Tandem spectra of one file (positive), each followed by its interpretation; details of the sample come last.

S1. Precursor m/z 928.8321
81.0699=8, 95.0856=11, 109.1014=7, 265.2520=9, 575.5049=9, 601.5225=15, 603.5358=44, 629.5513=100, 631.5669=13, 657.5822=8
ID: Lipid: TG 56:4 (C59H106O6, [M+NH4]+).
Peak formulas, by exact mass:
657.5822: C43H77O4+
631.5669: C41H75O4+
629.5513: C41H73O4+
603.5358: C39H71O4+
601.5225: C39H69O4+
575.5049: C37H67O4+
265.2520: C18H33O+
109.1014: C8H13+
95.0856: C7H11+
81.0699: C6H9+

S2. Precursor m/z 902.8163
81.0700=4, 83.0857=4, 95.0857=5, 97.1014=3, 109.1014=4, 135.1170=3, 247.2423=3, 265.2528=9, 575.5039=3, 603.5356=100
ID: Lipid: TG 54:3 (C57H104O6, [M+NH4]+).
Peak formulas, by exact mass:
603.5356: C39H71O4+
265.2528: C18H33O+
95.0857: C7H11+

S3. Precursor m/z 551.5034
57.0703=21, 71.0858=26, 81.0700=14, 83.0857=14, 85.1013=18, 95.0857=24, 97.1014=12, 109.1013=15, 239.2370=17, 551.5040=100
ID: Ion formula C35H67O4+; adduct and structure open. Estimated probability 1.00.
Peak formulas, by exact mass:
551.5040: C35H67O4+ precursor
239.2370: C16H31O+
109.1013: C8H13+
97.1014: C7H13+
95.0857: C7H11+
85.1013: C6H13+
83.0857: C6H11+
81.0700: C6H9+
71.0858: C5H11+
57.0703: C4H9+

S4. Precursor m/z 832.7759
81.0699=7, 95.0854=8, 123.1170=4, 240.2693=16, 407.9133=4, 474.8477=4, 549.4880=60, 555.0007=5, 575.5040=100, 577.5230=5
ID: Ion C53H102NO5+, likely [M+NH4]+ of C53H98O5; structure open. Estimated probability 0.94.
Peak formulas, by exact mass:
575.5040: C37H67O4+
549.4880: C35H65O4+
240.2693: C16H34N+
95.0854: C7H11+
81.0699: C6H9+

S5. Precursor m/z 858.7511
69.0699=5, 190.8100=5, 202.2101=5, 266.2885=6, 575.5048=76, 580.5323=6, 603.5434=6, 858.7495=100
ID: Ion formula C52H101NNaO6+; adduct and structure open. This ion alone may not settle the call. Estimated probability 0.94.
Peak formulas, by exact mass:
858.7495: C52H101NNaO6+ precursor
580.5323: C36H70NO4+
575.5048: C37H67O4+
69.0699: C5H9+

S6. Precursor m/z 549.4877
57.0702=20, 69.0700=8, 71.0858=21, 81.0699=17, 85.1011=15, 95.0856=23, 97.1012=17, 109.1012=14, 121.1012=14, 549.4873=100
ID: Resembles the [M+H-H2O]+ spectrum of DG 34:1 (m/z 577.5190); the precursor differs by -C2H4. Ion formula C35H65O4+. The formula is firmer than the structure. Possibly an in-source product of S4.
Peak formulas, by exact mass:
549.4873: C35H65O4+ precursor
121.1012: C9H13+
109.1012: C8H13+
97.1012: C7H13+
95.0856: C7H11+
85.1011: C6H13+
81.0699: C6H9+
71.0858: C5H11+
69.0700: C5H9+
57.0702: C4H9+

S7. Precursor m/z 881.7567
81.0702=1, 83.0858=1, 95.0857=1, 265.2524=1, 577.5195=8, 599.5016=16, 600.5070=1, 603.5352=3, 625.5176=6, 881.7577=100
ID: Ion C55H102NaO6+, likely [M+Na]+ of C55H102O6; structure open. Likely class: Glycerolipids. Estimated probability 0.97.
Peak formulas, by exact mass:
881.7577: C55H102NaO6+ precursor
625.5176: C39H70NaO4+
265.2524: C18H33O+
95.0857: C7H11+
83.0858: C6H11+
81.0702: C6H9+

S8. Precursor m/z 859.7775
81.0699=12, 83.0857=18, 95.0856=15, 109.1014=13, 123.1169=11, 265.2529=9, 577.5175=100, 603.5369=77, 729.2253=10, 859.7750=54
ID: Ion C55H103O6+, likely [M+H]+ of C55H102O6; structure open. Likely class: Glycerolipids. Estimated probability 0.94.
Peak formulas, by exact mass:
859.7750: C55H103O6+ precursor
603.5369: C39H71O4+
577.5175: C37H69O4+
265.2529: C18H33O+
123.1169: C9H15+
109.1014: C8H13+
95.0856: C7H11+
83.0857: C6H11+
81.0699: C6H9+

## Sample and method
Species: Homo sapiens
Mass spectrometer: Thermo Q Exactive Orbitrap
Study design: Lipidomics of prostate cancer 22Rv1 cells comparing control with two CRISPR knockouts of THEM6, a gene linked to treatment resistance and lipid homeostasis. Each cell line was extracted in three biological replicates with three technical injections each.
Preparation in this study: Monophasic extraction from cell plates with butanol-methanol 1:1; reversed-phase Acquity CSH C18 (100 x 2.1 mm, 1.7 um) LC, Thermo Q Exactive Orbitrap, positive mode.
Material: prostate cancer cells
Strain: 22Rv1
Extract: butanol-methanol 1:1
Genotype: wild type control
Title: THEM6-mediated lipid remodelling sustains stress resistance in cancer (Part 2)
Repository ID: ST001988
